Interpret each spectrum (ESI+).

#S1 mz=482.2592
69.034/3; 81.034/6 = C5H5O+; 83.086/4 = C6H11+; 85.029/5 = C4H5O2+; 90.102/2; 93.070/3; 111.081/3; 115.039/6 = C5H7O3+
119.086/2; 123.117/4 = C9H15+; 127.039/4; 129.055/4; 133.050/6 = C5H9O4+; 135.117/7 = C10H15+; 145.050/5 = C6H9O4+; 147.117/3
153.127/57 = C10H17O+; 175.111/6 = C12H15O+; 189.076/7 = C8H13O5+; 193.122/46 = C12H17O2+; 211.133/56 = C12H19O3+; 267.159/25; 285.169/100 = C15H25O5+ loss of C6H15NO6
-> C21H40NO11+; most likely C21H36O11 as [M+NH4]+. No structure assigned. Estimated probability 0.94. Retention time: 275 s.

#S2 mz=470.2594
69.034/5 = C4H5O+; 69.071/40 = C5H9+; 85.029/87 = C4H5O2+; 91.039/6 = C3H7O3+; 97.029/16 = C5H5O2+; 99.045/4; 99.081/5 = C6H11O+; 109.029/7 = C6H5O2+
109.101/3; 111.081/12 = C7H11O+; 111.117/64 = C8H15+; 127.039/42 = C6H7O3+; 127.112/6 = C8H15O+; 129.127/100 = C8H17O+; 135.117/4; 139.112/4
141.127/20 = C9H17O+; 145.050/74 = C6H9O4+; 163.060/26 = C6H11O5+; 169.122/4; 179.106/6 = C11H15O2+; 195.138/4 = C12H19O2+; 207.138/4 = C13H19O2+; 219.138/6 = C14H19O2+
237.148/11 = C14H21O3+; 255.158/14; 273.170/10 = C14H25O5+ loss of C6H15NO6; 291.180/13 = C14H27O6+ loss of C6H13NO5
-> C20H40NO11+; most likely C20H36O11 as [M+NH4]+. No structure assigned. Estimated probability 0.99. Retention time: 276 s.

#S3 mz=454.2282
69.034/26 = C4H5O+; 71.050/3; 83.050/14 = C5H7O+; 85.029/4; 111.044/25 = C6H7O2+; 129.055/85 = C6H9O3+; 179.107/2; 189.076/100 = C8H13O5+
-> C19H36NO11+; most likely C19H32O11 as [M+NH4]+. No structure assigned. Estimated probability 0.98. Retention time: 277 s.

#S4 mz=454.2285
69.034/23 = C4H5O+; 71.050/3; 83.050/14 = C5H7O+; 85.029/4 = C4H5O2+; 97.065/2; 111.044/25 = C6H7O2+; 129.055/82 = C6H9O3+; 145.049/2
171.065/3; 179.107/2; 188.092/7 = C8H14NO4+; 189.076/100 = C8H13O5+; 291.156/5; 292.159/11
-> C19H36NO11+; most likely C19H32O11 as [M+NH4]+. No structure assigned. Likely class: Fatty Acyls. Estimated probability 0.97. Retention time: 278 s.

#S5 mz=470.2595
69.034/5 = C4H5O+; 69.071/44 = C5H9+; 81.034/3; 83.086/6 = C6H11+; 85.029/84 = C4H5O2+; 91.039/5 = C3H7O3+; 97.029/22 = C5H5O2+; 99.044/3
100.112/79; 109.029/6 = C6H5O2+; 111.081/10 = C7H11O+; 111.117/69 = C8H15+; 127.039/40 = C6H7O3+; 127.112/5 = C8H15O+; 129.127/100 = C8H17O+; 137.096/4 = C9H13O+
141.127/26 = C9H17O+; 145.050/76 = C6H9O4+; 163.060/22 = C6H11O5+; 169.122/4; 179.107/5 = C11H15O2+; 195.137/7 = C12H19O2+; 197.116/6 = C11H17O3+; 219.138/6 = C14H19O2+
237.148/12 = C14H21O3+; 255.159/15 = C14H23O4+; 273.170/15 = C14H25O5+ loss of C6H15NO6; 291.180/15 = C14H27O6+ loss of C6H13NO5
-> The ion is C20H40NO11+. Estimated probability 1.00. Retention time: 280 s.

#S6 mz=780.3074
69.034/9 = C4H5O+; 129.055/11 = C6H9O3+; 131.049/54 = C9H7O+; 137.060/23 = C8H9O2+; 147.044/72 = C9H7O2+; 151.039/38 = C8H7O3+; 153.055/8 = C8H9O3+; 161.060/12 = C10H9O2+
163.075/68 = C10H11O2+; 167.070/100 = C9H11O3+; 179.070/31 = C10H11O3+; 183.066/8 = C9H11O4+; 189.076/15 = C8H13O5+; 191.070/12 = C11H11O3+; 203.070/18 = C12H11O3+; 207.065/78 = C11H11O4+
219.065/50 = C12H11O4+; 221.081/92 = C12H13O4+; 233.079/8; 237.075/10 = C12H13O5+; 279.084/33; 289.105/10; 309.097/25 = C15H17O7+; 317.101/14
355.117/16 = C20H19O6+; 403.138/56 = C21H23O8+; 517.837/8; 533.174/8
-> C37H50NO17+; most likely C37H46O17 as [M+NH4]+. No structure assigned. Likely class: Lignan glycosides. Estimated probability 0.97. Retention time: 282 s.

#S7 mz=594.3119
85.029/48 = C4H5O2+; 95.086/8 = C7H11+; 97.029/14 = C5H5O2+; 107.086/12 = C8H11+; 119.086/9 = C9H11+; 121.101/10 = C9H13+; 123.117/8 = C9H15+; 125.096/19 = C8H13O+
127.039/26 = C6H7O3+; 133.101/16 = C10H13+; 137.133/10 = C10H17+; 139.111/9 = C9H15O+; 141.091/14 = C8H13O2+; 145.050/80 = C6H9O4+; 147.117/25 = C11H15+; 159.117/8 = C12H15+
163.060/32 = C6H11O5+; 165.127/75 = C11H17O+; 177.128/8 = C12H17O+; 183.138/100 = C11H19O2+; 189.163/7; 199.149/9 = C15H19+; 217.158/28 = C15H21O+; 235.169/51 = C15H23O2+
309.171/9 = C17H25O5+; 325.113/8 = C12H21O10+; 327.181/24 = C17H27O6+; 345.189/10
-> C27H48NO13+; most likely C27H44O13 as [M+NH4]+. No structure assigned. Estimated probability 0.97. Retention time: 284 s.

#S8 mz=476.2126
55.019/3; 57.034/7 = C3H5O+; 61.029/6 = C2H5O2+; 69.034/24 = C4H5O+; 73.029/22 = C3H5O2+; 83.050/10 = C5H7O+; 85.029/43 = C4H5O2+; 87.045/3
91.054/4; 97.029/27 = C5H5O2+; 99.044/2; 109.029/3; 111.044/18 = C6H7O2+; 115.039/26 = C5H7O3+; 127.039/18 = C6H7O3+; 129.055/54 = C6H9O3+
132.066/4; 133.050/48 = C5H9O4+; 137.060/12 = C8H9O2+; 145.050/33 = C6H9O4+; 150.076/6 = C5H12NO4+; 163.060/7 = C6H11O5+; 165.091/100 = C10H13O2+; 180.086/4
189.076/66 = C8H13O5+; 201.091/2; 223.060/3; 241.070/4 = C11H13O6+
-> C21H34NO11+; most likely C21H30O11 as [M+NH4]+. No structure assigned. Likely class: Organooxygen compounds. Estimated probability 0.96. Retention time: 285 s.
Chance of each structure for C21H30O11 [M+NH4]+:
Gein, C=CCc1ccc(OC2OC(COC3OCC(O)C(O)C3O)C(O)C(O)C2O)c(OC)c1: 44%
other: 56%

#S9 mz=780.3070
131.049/49 = C9H7O+; 137.059/11 = C8H9O2+; 147.044/9 = C9H7O2+; 151.039/32 = C8H7O3+; 153.055/9 = C8H9O3+; 161.060/9 = C10H9O2+; 163.075/65 = C10H11O2+; 167.070/97 = C9H11O3+
175.076/5 = C11H11O2+; 179.070/25 = C10H11O3+; 191.070/5 = C11H11O3+; 203.070/21 = C12H11O3+; 207.065/77 = C11H11O4+; 219.065/52 = C12H11O4+; 221.081/100 = C12H13O4+; 233.081/5 = C13H13O4+
237.075/16 = C12H13O5+; 251.091/4 = C13H15O5+; 279.086/24 = C14H15O6+; 289.107/7 = C16H17O5+; 317.102/16 = C17H17O6+; 323.092/6 = C19H15O5+; 353.102/6 = C20H17O6+; 355.116/12
371.112/7 = C20H19O7+; 373.127/4 = C20H21O7+; 385.128/15 = C21H21O7+; 403.139/58 = C21H23O8+
-> C37H50NO17+; most likely C37H46O17 as [M+NH4]+. No structure assigned. Likely class: Lignan glycosides. Estimated probability 0.99. Retention time: 285 s.

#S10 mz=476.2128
57.034/7 = C3H5O+; 61.029/4 = C2H5O2+; 69.034/9 = C4H5O+; 73.029/19 = C3H5O2+; 85.029/38 = C4H5O2+; 87.044/2; 91.039/3; 97.029/22 = C5H5O2+
103.039/3; 105.070/3; 109.029/3; 111.044/3; 115.039/27 = C5H7O3+; 127.039/17 = C6H7O3+; 129.055/7 = C6H9O3+; 132.065/3
133.049/44 = C5H9O4+; 137.060/9 = C8H9O2+; 145.050/31 = C6H9O4+; 150.076/7 = C5H12NO4+; 163.060/6 = C6H11O5+; 165.091/100 = C10H13O2+; 180.087/2; 189.075/8 = C8H13O5+
223.060/3; 241.070/4 = C11H13O6+; 259.081/3; 261.111/2
-> C21H34NO11+; most likely C21H30O11 as [M+NH4]+. No structure assigned. Estimated probability 0.99. Retention time: 286 s.
Chance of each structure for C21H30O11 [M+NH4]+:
Gein, C=CCc1ccc(OC2OC(COC3OCC(O)C(O)C3O)C(O)C(O)C2O)c(OC)c1: 44%
other: 56%

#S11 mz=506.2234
57.034/2 = C3H5O+; 73.029/6 = C3H5O2+; 85.029/10 = C4H5O2+; 97.029/7 = C5H5O2+; 115.039/7 = C5H7O3+; 127.039/5 = C6H7O3+; 133.050/12 = C5H9O4+; 145.049/7 = C6H9O4+
154.062/4; 163.075/13 = C10H11O2+; 195.101/100 = C11H15O3+
-> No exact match. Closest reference: Gaultherin, COC(=O)c1ccccc1OC1OC(COC2OCC(O)C(O)C2O)C(O)C(O)C1O ([M+NH4]+ 464.1763), shifted by +42.0470 (+C3H6). That gives C22H32O12 ([M+NH4]+). The formula is firmer than the structure. Retention time: 286 s.

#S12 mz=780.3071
124.932/5; 129.054/7 = C6H9O3+; 131.049/45 = C9H7O+; 137.060/12 = C8H9O2+; 147.044/16 = C9H7O2+; 151.039/27 = C8H7O3+; 153.054/8 = C8H9O3+; 161.060/7 = C10H9O2+
163.075/54 = C10H11O2+; 167.070/100 = C9H11O3+; 179.070/23 = C10H11O3+; 189.076/6 = C8H13O5+; 193.121/5; 203.071/24 = C12H11O3+; 207.065/70 = C11H11O4+; 219.065/39 = C12H11O4+
221.081/78 = C12H13O4+; 233.080/5 = C13H13O4+; 237.075/11 = C12H13O5+; 279.087/22 = C14H15O6+; 317.102/13 = C17H17O6+; 323.090/9; 355.118/16 = C20H19O6+; 371.110/7
373.131/7; 385.127/23; 403.139/64 = C21H23O8+; 514.789/4
-> C37H50NO17+; most likely C37H46O17 as [M+NH4]+. No structure assigned. Likely class: Lignan glycosides. Estimated probability 0.99. Retention time: 286 s.

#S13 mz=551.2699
69.034/17 = C4H5O+; 81.034/17 = C5H5O+; 81.070/22 = C6H9+; 85.029/11 = C4H5O2+; 105.070/15 = C8H9+; 107.086/9 = C8H11+; 109.029/30 = C6H5O2+; 119.086/9 = C9H11+
121.102/10 = C9H13+; 123.117/16 = C9H15+; 127.039/39 = C6H7O3+; 147.117/96 = C11H15+; 165.127/100 = C11H17O+; 175.112/9 = C12H15O+; 183.138/18 = C11H19O2+; 193.122/19 = C12H17O2+
209.080/9 = C11H13O4+; 211.133/9 = C12H19O3+; 229.143/53 = C12H21O4+; 267.159/40 = C15H23O4+; 285.169/22 = C15H25O5+; 297.170/10 = C16H25O5+; 303.050/39 = C15H11O7+; 337.165/13
355.175/13 = C18H27O7+ loss of C7H16O6; 371.206/8 = C19H31O7+ loss of C6H12O6; 411.201/16; 429.211/35 = C21H33O9+ loss of C4H10O4
-> The ion is C25H43O13+. Estimated probability 0.93. Retention time: 288 s.

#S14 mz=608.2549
105.070/4; 107.086/4; 119.049/5 = C8H7O+; 121.065/5 = C8H9O+; 125.060/18 = C7H9O2+; 139.076/4 = C8H11O2+; 143.070/22 = C7H11O3+; 145.101/7 = C11H13+
147.117/4; 151.075/4 = C9H11O2+; 157.086/10 = C8H13O3+; 159.117/4 = C12H15+; 163.112/34 = C11H15O+; 173.096/13 = C12H13O+; 177.127/5 = C12H17O+; 187.112/21 = C13H15O+
189.127/4 = C13H17O+; 191.107/20 = C12H15O2+; 205.122/40 = C13H17O2+; 209.116/3; 215.107/57 = C14H15O2+; 223.132/8 = C13H19O3+; 233.117/100 = C14H17O3+; 251.127/30 = C14H19O4+
269.138/23 = C14H21O5+; 393.154/7; 411.165/12 = C20H27O9+ loss of C6H15NO6; 429.178/4
-> C26H42NO15+; most likely C26H38O15 as [M+NH4]+. No structure assigned. Estimated probability 0.99. Retention time: 289 s.

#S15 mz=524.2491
71.050/11 = C4H7O+; 85.029/19 = C4H5O2+; 129.055/17 = C6H9O3+; 137.060/13 = C8H9O2+; 146.081/4; 147.065/6 = C6H11O4+; 151.075/27 = C9H11O2+; 163.075/9 = C10H11O2+
164.092/9 = C6H14NO4+; 175.075/3 = C11H11O2+; 177.055/3; 177.091/11 = C11H13O2+; 189.091/10; 195.102/3 = C11H15O3+; 207.101/3; 219.101/4
255.102/6; 285.112/7; 287.127/39 = C17H19O4+; 301.142/2; 311.127/3; 313.143/40 = C19H21O4+; 331.154/100 = C19H23O5+ loss of C7H15NO5; 343.156/6
355.152/3; 367.152/6; 385.163/4; 477.213/4 = C25H33O9+ loss of CH5NO
-> Level 3: C26H34O10 | [M+NH4]+ | Icariside E4 or isomer | COc1cc(C2Oc3c(OC)cc(CCCO)cc3C2CO)ccc1OC1OC(C)C(O)C(O)C1O. Compound class: 2-arylbenzofuran flavonoids. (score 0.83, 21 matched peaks). Retention time: 289 s.

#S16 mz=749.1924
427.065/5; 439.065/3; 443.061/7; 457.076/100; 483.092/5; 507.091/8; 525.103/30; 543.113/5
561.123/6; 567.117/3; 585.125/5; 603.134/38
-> Not annotated. Retention time: 289 s.

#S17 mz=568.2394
85.029/4 = C4H5O2+; 137.060/33 = C8H9O2+; 145.049/6 = C6H9O4+; 167.070/17 = C9H11O3+; 173.059/12 = C11H9O2+; 175.075/62 = C11H11O2+; 177.054/5 = C10H9O3+; 177.091/6 = C11H13O2+
180.087/5 = C6H14NO5+; 184.073/47; 187.075/14 = C12H11O2+; 189.091/5 = C12H13O2+; 190.063/4; 203.071/5 = C12H11O3+; 205.086/100 = C12H13O3+; 217.085/23 = C13H13O3+
219.102/4 = C13H15O3+; 235.096/40 = C13H15O4+; 247.096/9 = C14H15O4+; 265.107/36 = C14H17O5+; 300.099/6; 301.106/5; 307.262/4; 321.112/7
325.274/3; 341.138/10 = C20H21O5+; 353.137/15; 371.149/29 = C21H23O6+ loss of C6H15NO6
-> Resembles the [M+NH4]+ spectrum of Phillyrin (COc1ccc(C2OCC3C(c4ccc(OC5OC(CO)C(O)C(O)C5O)c(OC)c4)OCC23)cc1OC, m/z 552.2439); the precursor differs by +O. Ion C27H38NO12+, neutral C27H34O12. The scaffold is a hypothesis. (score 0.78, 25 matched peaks). Retention time: 290 s.

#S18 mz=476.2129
57.034/5 = C3H5O+; 69.034/21 = C4H5O+; 73.029/6 = C3H5O2+; 85.029/20 = C4H5O2+; 87.044/36 = C4H7O2+; 97.029/39 = C5H5O2+; 115.039/100 = C5H7O3+; 127.039/8 = C6H7O3+
133.049/95 = C5H9O4+; 137.060/7; 145.049/13 = C6H9O4+; 150.076/13 = C5H12NO4+; 162.076/2; 165.091/49 = C10H13O2+; 180.087/3 = C6H14NO5+; 189.091/4 = C12H13O2+
201.091/2; 207.102/2 = C12H15O3+; 231.101/3 = C14H15O3+; 241.071/3 = C11H13O6+; 243.101/3 = C15H15O3+; 259.081/3 = C11H15O7+
-> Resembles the [M+NH4]+ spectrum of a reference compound (CC(C)=CCc1cc(OC2OC(COC3OCC(O)(CO)C3O)C(O)C(O)C2O)ccc1O, m/z 490.2283); the precursor differs by -CH2. So [M+NH4]+ of C21H30O11. Reads as one CH2 fewer (demethylated form or lower homolog). The link is tentative. Retention time: 290 s.

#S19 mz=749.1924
147.044/3; 411.074/2; 427.066/3; 439.067/3; 443.061/7 = C21H15O11+; 457.076/100 = C22H17O11+; 483.092/5 = C24H19O11+; 507.091/6 = C26H19O11+
525.103/30 = C26H21O12+; 543.113/5 = C26H23O13+; 561.124/5 = C26H25O14+ loss of C8H12O5; 567.113/2; 585.123/6 = C28H25O14+ loss of C6H12O5; 603.134/40 = C28H27O15+ loss of C6H10O4
-> Level 4: C34H36O19 | [M+H]+. Retention time: 290 s.

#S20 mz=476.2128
57.034/4 = C3H5O+; 69.034/18 = C4H5O+; 73.029/6 = C3H5O2+; 85.029/20 = C4H5O2+; 87.045/37 = C4H7O2+; 97.029/40 = C5H5O2+; 115.039/98 = C5H7O3+; 127.039/8 = C6H7O3+
133.050/100 = C5H9O4+; 137.059/7; 144.065/2; 145.049/16 = C6H9O4+; 150.076/14 = C5H12NO4+; 162.076/2; 163.060/2 = C6H11O5+; 165.091/58 = C10H13O2+
180.086/3 = C6H14NO5+; 189.091/5 = C12H13O2+; 201.090/3; 207.101/3 = C12H15O3+; 241.071/3 = C11H13O6+; 243.102/3 = C15H15O3+; 259.081/3 = C11H15O7+; 277.092/3 = C11H17O8+ loss of C10H17NO3
-> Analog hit: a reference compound | CC(C)=CCc1cc(OC2OC(COC3OCC(O)(CO)C3O)C(O)C(O)C2O)ccc1O | [M+NH4]+ | delta -14.0157 | -CH2. Formula C21H30O11, [M+NH4]+. Probably one CH2 fewer (demethylated form or lower homolog); the site is not known. The link is tentative. Retention time: 291 s.

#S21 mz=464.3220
71.050/15 = C4H7O+; 81.070/26 = C6H9+; 83.086/4 = C6H11+; 93.070/8 = C7H9+; 95.086/21 = C7H11+; 97.101/4 = C7H13+; 105.070/13 = C8H9+; 107.086/13 = C8H11+
109.101/21 = C8H13+; 119.086/51 = C9H11+; 121.101/10 = C9H13+; 123.117/14 = C9H15+; 125.096/4 = C8H13O+; 127.112/29 = C8H15O+; 133.101/28 = C10H13+; 135.117/73 = C10H15+
143.106/13 = C8H15O2+; 147.117/12 = C11H15+; 149.133/8 = C11H17+; 151.148/6 = C11H19+; 153.127/11 = C10H17O+; 161.132/13 = C12H17+; 163.039/4 = C9H7O3+; 163.148/5 = C12H19+
203.180/89 = C15H23+; 221.190/100 = C15H25O+; 239.201/8 = C15H27O2+; 284.260/5 = C17H34NO2+ loss of C6H12O6
-> C23H46NO8+; most likely C23H42O8 as [M+NH4]+. No structure assigned. Estimated probability 0.97. Retention time: 292 s.

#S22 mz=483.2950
81.070/33 = C6H9+; 95.086/47 = C7H11+; 97.102/86 = C7H13+; 109.029/22 = C6H5O2+; 109.101/27 = C8H13+; 111.081/18 = C7H11O+; 121.101/23 = C9H13+; 123.117/36 = C9H15+
125.096/47 = C8H13O+; 127.039/30 = C6H7O3+; 135.117/17 = C10H15+; 139.075/20 = C8H11O2+; 139.112/18 = C9H15O+; 143.107/100 = C8H15O2+; 149.132/22 = C11H17+; 157.086/32 = C8H13O3+
161.132/16 = C12H17+; 171.101/17 = C9H15O3+; 189.112/24 = C9H17O4+; 301.128/19 = C14H21O7+ loss of C12H22O; 303.231/34 = C20H31O2+ loss of C6H12O6; 315.143/36 = C15H23O7+ loss of C11H20O; 321.169/38 = C18H25O5+ loss of C8H18O3; 321.243/27 = C20H33O3+ loss of C6H10O5
429.263/25 = C26H37O5+ loss of 3 H2O; 447.274/48 = C26H39O6+ loss of 2 H2O; 465.285/69 = C26H41O7+ loss of H2O; 483.295/56 = precursor
-> The ion is C26H43O8+. Estimated probability 0.95. Retention time: 292 s.

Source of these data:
Sample origin: Amelanchier arborea
Mass spectrometer: Orbitrap Fusion
Study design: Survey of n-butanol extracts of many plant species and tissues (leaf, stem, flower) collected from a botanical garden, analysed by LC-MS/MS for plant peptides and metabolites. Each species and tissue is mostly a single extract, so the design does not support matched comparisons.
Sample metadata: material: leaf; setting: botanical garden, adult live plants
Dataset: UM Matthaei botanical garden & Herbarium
Tags: Plant peptides
